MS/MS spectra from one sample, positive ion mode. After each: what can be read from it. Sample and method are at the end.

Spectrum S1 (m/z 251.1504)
81.0453 (11) [C4H5N2+]
85.0653 (1)
102.0917 (5) [C5H12NO+]
110.0717 (1)
112.0760 (1)
122.0715 (26) [C6H8N3+]
123.0793 (13)
124.0871 (16) [C6H10N3+]
139.0978 (2)
149.0947 (1)
150.0662 (1)
153.0771 (1)
161.1073 (1)
165.1022 (1)
165.1141 (1)
167.0927 (1)
178.1338 (2)
180.1132 (1)
188.1184 (1)
189.1028 (1)
205.1456 (1)
206.1290 (4) [C11H16N3O+]
219.1240 (2) [C11H15N4O+]
223.1553 (48) [C11H19N4O+]
233.0925 (2)
233.1286 (1)
233.1394 (1)
251.1502 (100) [C12H19N4O2+ precursor]
Call: Likely formula C12H18N4O2 ([M+H]+, ion C12H19N4O2+). Class: Diazines. tR 1.5 min.
Ranked candidates for C12H18N4O2 [M+H]+: CC(=CCCO)N(C=O)Cc1cnc(C)nc1N: 30%; CCC(=O)C(C)N(C=O)Cc1cnc(C)nc1N (in silico): 6%; not listed: 64%

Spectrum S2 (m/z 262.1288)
83.0498 (88) [C5H7O+]
85.0291 (30) [C4H5O2+]
87.0447 (17) [C4H7O2+]
93.0705 (12) [C7H9+]
95.0497 (31) [C6H7O+]
97.0653 (27) [C6H9O+]
99.0446 (100) [C5H7O2+]
107.0860 (13) [C8H11+]
109.0289 (19) [C6H5O2+]
109.0653 (10) [C7H9O+]
111.0445 (70) [C6H7O2+]
111.0808 (12) [C7H11O+]
113.0600 (11) [C6H9O2+]
121.0651 (22) [C8H9O+]
123.0444 (39) [C7H7O2+]
125.0600 (25) [C7H9O2+]
127.0395 (15) [C6H7O3+]
135.0806 (19)
139.0756 (66) [C8H11O2+]
141.0547 (53) [C7H9O3+]
145.0501 (11) [C6H9O4+]
149.0599 (15) [C9H9O2+]
151.0754 (22) [C9H11O2+]
163.0757 (24) [C10H11O2+]
167.0704 (91) [C9H11O3+]
169.0497 (11) [C8H9O4+]
181.0862 (25) [C10H13O3+]
202.1078 (10) [C9H16NO4+]
209.0809 (45) [C11H13O4+]
216.1026 (13)
216.1235 (16) [C10H18NO4+]
218.0933 (23)
227.0915 (54) [C11H15O5+]
244.0976 (20)
244.1359 (14)
245.1024 (13) [C11H17O6+]
Call: Likely formula C11H16O6 ([M+NH4]+, ion C11H20NO6+). tR 1.4 min.

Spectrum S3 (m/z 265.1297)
81.0453 (4)
99.0445 (9) [C5H7O2+]
122.0715 (12) [C6H8N3+]
139.0978 (18) [C6H11N4+]
167.0927 (100) [C7H11N4O+]
188.0943 (1)
247.1071 (9)
265.1260 (24)
Call: The ion is C12H17N4O3+. tR 1.5 min.

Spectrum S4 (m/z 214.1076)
82.0658 (1)
86.0606 (1)
86.0972 (1)
87.0686 (4)
95.0496 (1)
96.0813 (2) [C6H10N+]
98.0606 (2) [C5H8NO+]
109.0652 (2) [C7H9O+]
122.0601 (2) [C7H8NO+]
122.0967 (3) [C8H12N+]
124.0761 (2) [C7H10NO+]
126.0916 (21) [C7H12NO+]
127.0757 (2) [C7H11O2+]
136.0759 (2) [C8H10NO+]
138.0915 (3) [C8H12NO+]
140.0708 (2) [C7H10NO2+]
142.0865 (9) [C7H12NO2+]
150.0549 (4) [C8H8NO2+]
150.0914 (6) [C9H12NO+]
150.1280 (2)
152.0709 (2) [C8H10NO2+]
152.1071 (14) [C9H14NO+]
154.0503 (3) [C7H8NO3+]
154.0864 (33) [C8H12NO2+]
155.0706 (1)
168.0656 (6) [C8H10NO3+]
168.1020 (38) [C9H14NO2+]
170.1176 (2)
172.0969 (4) [C8H14NO3+]
178.0500 (4)
178.0859 (3) [C10H12NO2+]
186.1127 (3) [C9H16NO3+]
196.0606 (9)
196.0966 (11) [C10H14NO3+]
196.1330 (9)
214.1073 (100) [C10H16NO4+ precursor]
Call: Likely formula C10H15NO4 ([M+H]+, ion C10H16NO4+). tR 1.4 min.

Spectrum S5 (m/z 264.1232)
84.0449 (1)
93.0705 (2)
95.0497 (1)
98.0605 (2)
100.1126 (1)
102.0553 (2)
103.0394 (2)
109.0654 (1)
111.0442 (1)
112.0396 (3)
126.0551 (1)
134.0813 (4)
137.0600 (1)
138.0557 (1)
144.0656 (98) [C6H10NO3+]
150.0549 (2)
151.0633 (2)
160.1121 (2)
172.0609 (1)
174.0922 (1)
176.1065 (1)
183.0661 (1)
190.0540 (4)
190.0717 (14)
200.1074 (3)
202.1229 (1)
204.1020 (39) [C12H14NO2+]
218.0832 (3)
218.1172 (5) [C13H16NO2+]
220.1312 (1)
228.1028 (2)
229.0700 (1)
246.0770 (4)
246.1134 (8) [C14H16NO3+]
246.1490 (2)
264.1242 (100) [C14H18NO4+ precursor]
Call: Likely formula C14H17NO4 ([M+H]+, ion C14H18NO4+). tR 1.2 min.
Ranked candidates for C14H17NO4 [M+H]+: 2-morpholin-4-yl-4-oxo-4-phenylbutanoic acid, O=C(CC(C(=O)O)N1CCOCC1)c1ccccc1: 31%; not listed: 69%

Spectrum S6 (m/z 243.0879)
116.0708 (2)
140.0706 (1)
145.0759 (1)
172.0868 (16) [C10H10N3+]
174.1026 (1)
190.0972 (1)
198.0658 (2) [C11H8N3O+]
200.0817 (4) [C11H10N3O+]
216.0767 (16) [C11H10N3O2+]
218.0923 (1)
243.0877 (100) [C12H11N4O2+ precursor]
Call: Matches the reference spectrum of lumichrome. Formula C12H10N4O2, ion [M+H]+, structure Cc1cc2nc3[nH]c(=O)[nH]c(=O)c3nc2cc1C. Belongs to Pteridines and derivatives. tR 1.4 min.

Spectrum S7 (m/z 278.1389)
81.0706 (2) [C6H9+]
83.0498 (5) [C5H7O+]
93.0704 (1) [C7H9+]
95.0497 (4) [C6H7O+]
97.0289 (1) [C5H5O2+]
99.0446 (4) [C5H7O2+]
100.1125 (3) [C6H14N+]
109.0653 (2) [C7H9O+]
111.0443 (2) [C6H7O2+]
113.0600 (1) [C6H9O2+]
123.0807 (1)
127.0759 (1) [C7H11O2+]
137.0600 (2) [C8H9O2+]
138.0551 (1) [C7H8NO2+]
139.0393 (1) [C7H7O3+]
144.0658 (10) [C6H10NO3+]
150.0547 (1) [C8H8NO2+]
157.0762 (3)
165.0550 (1) [C9H9O3+]
179.0695 (2) [C10H11O3+]
183.0658 (1) [C9H11O4+]
190.0708 (1)
197.0806 (2) [C10H13O4+]
207.0651 (1) [C11H11O4+]
214.1232 (3) [C14H16NO+]
215.1068 (1) [C14H15O2+]
218.1179 (1) [C13H16NO2+]
225.0759 (2)
232.0966 (1) [C13H14NO3+]
232.1332 (5) [C14H18NO2+]
242.1171 (2) [C15H16NO2+]
243.0841 (2)
260.0190 (2)
260.1009 (3)
260.1286 (7) [C15H18NO3+]
278.1390 (100) [C15H20NO4+ precursor]
Call: The ion is C15H20NO4+. tR 1.2 min.

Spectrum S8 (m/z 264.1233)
79.0550 (1)
93.0705 (2)
95.0497 (1)
109.0652 (1)
113.0603 (1)
131.0857 (1)
137.0599 (1)
138.0553 (2) [C7H8NO2+]
144.0657 (6) [C6H10NO3+]
150.0551 (3) [C8H8NO2+]
151.0629 (2)
152.0706 (1)
158.0967 (1)
160.1124 (2) [C11H14N+]
164.0706 (1)
172.1113 (1)
173.0959 (1)
174.0910 (1)
176.1062 (1)
183.0651 (1)
190.1223 (1)
196.0970 (1)
200.1073 (4) [C13H14NO+]
201.0916 (1)
202.1225 (1)
204.1021 (43) [C12H14NO2+]
211.0596 (1)
218.1174 (5) [C13H16NO2+]
220.1326 (2)
228.1025 (2) [C14H14NO2+]
229.0349 (1)
229.0693 (1)
236.1278 (2) [C13H18NO3+]
246.1126 (12) [C14H16NO3+]
246.1497 (2)
264.1236 (100) [C14H18NO4+ precursor]
Call: The ion is C14H18NO4+. tR 1.4 min.

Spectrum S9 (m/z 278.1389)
81.0705 (2) [C6H9+]
83.0498 (5) [C5H7O+]
93.0705 (2) [C7H9+]
95.0497 (7) [C6H7O+]
97.0290 (1) [C5H5O2+]
99.0446 (5) [C5H7O2+]
100.1126 (3) [C6H14N+]
109.0651 (2) [C7H9O+]
111.0446 (2) [C6H7O2+]
113.0601 (1) [C6H9O2+]
125.0604 (1) [C7H9O2+]
126.0551 (1) [C6H8NO2+]
129.0550 (1) [C6H9O3+]
135.0808 (1)
137.0599 (2) [C8H9O2+]
138.0554 (1) [C7H8NO2+]
141.0550 (1) [C7H9O3+]
144.0657 (14) [C6H10NO3+]
150.0552 (1) [C8H8NO2+]
151.0757 (2) [C9H11O2+]
179.0698 (2) [C10H11O3+]
190.0709 (2)
190.1219 (1) [C12H16NO+]
197.0810 (3) [C10H13O4+]
214.1230 (4) [C14H16NO+]
215.1072 (2) [C14H15O2+]
218.1174 (2) [C13H16NO2+]
225.0748 (2)
232.1334 (5) [C14H18NO2+]
242.1180 (3) [C15H16NO2+]
243.0850 (4)
250.1449 (1) [C14H20NO3+]
260.0963 (2)
260.1287 (8) [C15H18NO3+]
261.0924 (1)
278.1391 (100) [C15H20NO4+ precursor]
Call: The ion is C15H20NO4+. tR 1.3 min.

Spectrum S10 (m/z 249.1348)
81.0453 (14) [C4H5N2+]
82.0658 (1)
83.0498 (1)
100.0762 (4) [C5H10NO+]
107.0608 (1)
110.0604 (1)
110.0718 (1)
122.0716 (30) [C6H8N3+]
123.0794 (24)
124.0872 (10) [C6H10N3+]
137.0825 (1)
139.0977 (1)
140.0816 (1)
142.0500 (1)
149.0948 (1)
150.0663 (1)
158.0965 (1)
163.0868 (1)
164.1058 (3)
167.0930 (2) [C7H11N4O+]
172.0992 (1)
176.1187 (2) [C10H14N3+]
178.0978 (2) [C9H12N3O+]
186.1030 (1)
187.1233 (3)
190.0531 (1)
202.0862 (1)
203.1313 (1)
204.1136 (12) [C11H14N3O+]
213.1017 (1)
219.1249 (1)
221.1398 (42)
231.0773 (1)
231.1145 (1)
231.1237 (1)
249.1354 (100) [C12H17N4O2+ precursor]
Call: Likely formula C12H16N4O2 ([M+H]+, ion C12H17N4O2+). Class: Diazines. tR 1.4 min.
Ranked candidates for C12H16N4O2 [M+H]+: CC(=CC=CO)N(C=O)Cc1cnc(C)nc1N (in silico): 13%; not listed: 87%

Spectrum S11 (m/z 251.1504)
81.0453 (12) [C4H5N2+]
85.0653 (1)
102.0917 (5) [C5H12NO+]
110.0716 (1)
112.0761 (1)
119.0606 (1)
122.0715 (27) [C6H8N3+]
123.0792 (13)
124.0871 (17) [C6H10N3+]
138.0900 (1)
139.0978 (3) [C6H11N4+]
149.0948 (1)
150.0662 (1)
153.0771 (1)
165.1021 (1)
165.1140 (1)
167.0927 (2) [C7H11N4O+]
178.1338 (2)
180.1132 (1)
188.1185 (1)
189.1027 (1)
205.1454 (1)
206.1290 (5) [C11H16N3O+]
207.1124 (1)
219.1240 (2)
223.1553 (49) [C11H19N4O+]
233.0928 (1)
233.1391 (1)
251.1502 (100) [C12H19N4O2+ precursor]
Call: Likely formula C12H18N4O2 ([M+H]+, ion C12H19N4O2+). Class: Diazines. tR 1.4 min.
Ranked candidates for C12H18N4O2 [M+H]+: CC(=CCCO)N(C=O)Cc1cnc(C)nc1N: 30%; CCC(=O)C(C)N(C=O)Cc1cnc(C)nc1N (in silico): 6%; not listed: 64%

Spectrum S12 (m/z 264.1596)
79.0549 (1)
93.0705 (2) [C7H9+]
95.0497 (1)
109.0655 (1)
111.0444 (1)
113.0601 (1)
122.0604 (1)
124.0395 (1)
137.0592 (1)
138.0548 (1)
141.0545 (1)
144.0657 (19) [C6H10NO3+]
150.0552 (3) [C8H8NO2+]
151.0628 (2)
152.0707 (1)
160.1119 (2) [C11H14N+]
162.0912 (1)
164.0701 (1)
172.1122 (1)
174.0903 (1)
176.1066 (1)
183.0663 (1)
190.0711 (3)
190.1223 (1)
200.1072 (4) [C13H14NO+]
202.1232 (1)
204.1020 (39) [C12H14NO2+]
218.1175 (5) [C13H16NO2+]
220.1333 (1)
228.1026 (2)
229.0686 (1)
236.1272 (1)
246.0765 (1)
246.1126 (10)
246.1496 (2) [C15H20NO2+]
264.1593 (100) [C15H22NO3+ precursor]
Call: The ion is C15H22NO3+. tR 1.4 min.

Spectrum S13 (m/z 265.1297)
81.0453 (4)
99.0445 (9) [C5H7O2+]
122.0715 (14) [C6H8N3+]
139.0979 (16) [C6H11N4+]
145.0692 (1)
150.0663 (2)
167.0928 (100) [C7H11N4O+]
174.1027 (1)
202.0976 (5) [C11H12N3O+]
219.1260 (1)
247.1147 (6)
265.1300 (30) [C12H17N4O3+ precursor]
Call: Likely formula C12H16N4O3 ([M+H]+, ion C12H17N4O3+). tR 1.3 min.

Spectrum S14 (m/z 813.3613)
82.0657 (3)
83.0498 (5) [C5H7O+]
84.0450 (11) [C4H6NO+]
96.0447 (1)
98.0604 (2)
110.0605 (6) [C6H8NO+]
111.0445 (18) [C6H7O2+]
126.0552 (49) [C6H8NO2+]
128.0708 (14) [C6H10NO2+]
138.0551 (24) [C7H8NO2+]
144.0656 (2)
152.0707 (10) [C8H10NO2+]
168.0657 (11) [C8H10NO3+]
170.0813 (100) [C8H12NO3+]
182.0812 (1)
186.0757 (5) [C8H12NO4+]
188.0919 (87) [C8H14NO4+]
200.0915 (5) [C9H14NO4+]
204.0869 (11) [C8H14NO5+]
206.1025 (13) [C8H16NO5+]
218.1027 (7) [C9H16NO5+]
222.0979 (2)
236.1126 (3)
391.1713 (22) [C16H27N2O9+]
391.2224 (1)
409.1805 (2)
423.1979 (1)
578.2567 (1)
Call: The ion is C33H57N4O19+. tR 1.3 min.

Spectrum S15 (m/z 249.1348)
81.0453 (13) [C4H5N2+]
82.0656 (1)
83.0498 (1)
100.0761 (4) [C5H10NO+]
110.0604 (1)
110.0716 (1)
122.0715 (30) [C6H8N3+]
123.0794 (23)
124.0872 (10) [C6H10N3+]
137.0825 (1)
139.0978 (1)
142.0499 (1)
147.0801 (1)
149.0952 (1)
150.0662 (1)
158.0966 (1)
161.0954 (1)
163.0868 (1)
164.1057 (3)
167.0930 (2) [C7H11N4O+]
172.0992 (1)
176.1189 (1)
178.0976 (2) [C9H12N3O+]
186.1036 (1)
187.1233 (3)
190.0531 (1)
202.0865 (1)
203.1315 (1)
204.1135 (11) [C11H14N3O+]
213.1038 (1)
219.1243 (1)
221.1398 (41)
231.0778 (1)
231.1153 (2)
231.1235 (2)
249.1354 (100) [C12H17N4O2+ precursor]
Call: Likely formula C12H16N4O2 ([M+H]+, ion C12H17N4O2+). Class: Diazines. tR 1.3 min.
Ranked candidates for C12H16N4O2 [M+H]+: CC(=CC=CO)N(C=O)Cc1cnc(C)nc1N (in silico): 13%; not listed: 87%

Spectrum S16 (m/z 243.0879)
116.0708 (1)
140.0704 (1)
145.0759 (1)
170.0710 (1)
172.0868 (17) [C10H10N3+]
174.1026 (1)
190.0973 (1)
198.0659 (3) [C11H8N3O+]
200.0818 (4) [C11H10N3O+]
216.0767 (16) [C11H10N3O2+]
218.0923 (1)
243.0876 (100) [C12H11N4O2+ precursor]
Call: Neutral formula C12H10N4O2 ([M+H]+); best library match lumichrome, SMILES Cc1cc2nc3[nH]c(=O)[nH]c(=O)c3nc2cc1C. Class: Organoheterocyclic compounds > Pteridines and derivatives. tR 1.2 min.

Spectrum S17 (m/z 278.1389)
81.0706 (2) [C6H9+]
83.0498 (5) [C5H7O+]
93.0705 (2) [C7H9+]
95.0497 (8) [C6H7O+]
97.0289 (3) [C5H5O2+]
99.0446 (4) [C5H7O2+]
109.0654 (2) [C7H9O+]
111.0444 (2) [C6H7O2+]
113.0600 (3) [C6H9O2+]
115.0394 (4) [C5H7O3+]
123.0810 (2)
129.0550 (5) [C6H9O3+]
135.0806 (2)
137.0599 (2) [C8H9O2+]
138.0553 (2) [C7H8NO2+]
139.0392 (2) [C7H7O3+]
144.0657 (22) [C6H10NO3+]
150.0550 (2) [C8H8NO2+]
151.0756 (3) [C9H11O2+]
169.0861 (2) [C9H13O3+]
179.0703 (4) [C10H11O3+]
188.1073 (2) [C12H14NO+]
190.0713 (3)
193.0133 (2)
197.0810 (5) [C10H13O4+]
204.0688 (2)
207.0657 (2) [C11H11O4+]
214.1230 (4) [C14H16NO+]
215.0895 (2)
218.1174 (2) [C13H16NO2+]
225.0748 (3)
232.1333 (5) [C14H18NO2+]
242.1174 (3) [C15H16NO2+]
243.0861 (11)
260.1284 (8) [C15H18NO3+]
278.1392 (100) [C15H20NO4+ precursor]
Call: The ion is C15H20NO4+. tR 1.4 min.

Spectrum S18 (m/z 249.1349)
81.0453 (13) [C4H5N2+]
82.0657 (1)
83.0498 (1)
95.0496 (1)
100.0761 (4) [C5H10NO+]
110.0605 (1)
110.0717 (1)
122.0716 (31) [C6H8N3+]
123.0794 (24)
124.0872 (10) [C6H10N3+]
137.0825 (1)
139.0977 (1)
142.0503 (1)
147.0806 (1)
148.0869 (1)
149.0951 (1)
150.0664 (2) [C7H8N3O+]
157.0763 (1)
161.0961 (1)
163.0869 (2)
164.1057 (3)
165.1137 (1)
167.0933 (2) [C7H11N4O+]
176.1189 (1)
178.0980 (2) [C9H12N3O+]
186.1034 (1)
187.1236 (2)
190.0523 (1)
203.0820 (1)
203.1309 (1)
204.1135 (12) [C11H14N3O+]
219.1244 (1)
221.1398 (41)
231.0774 (2)
231.1277 (2)
249.1354 (100) [C12H17N4O2+ precursor]
Call: Likely formula C12H16N4O2 ([M+H]+, ion C12H17N4O2+). Class: Diazines. tR 1.2 min.
Ranked candidates for C12H16N4O2 [M+H]+: CC(=CC=CO)N(C=O)Cc1cnc(C)nc1N (in silico): 13%; not listed: 87%

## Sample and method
Organism listed for the study: Bacillariophyta
MS platform: Q Exactive
Preparation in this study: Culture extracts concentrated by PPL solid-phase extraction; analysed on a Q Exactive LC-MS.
Extract: PPL solid-phase extraction
Dataset: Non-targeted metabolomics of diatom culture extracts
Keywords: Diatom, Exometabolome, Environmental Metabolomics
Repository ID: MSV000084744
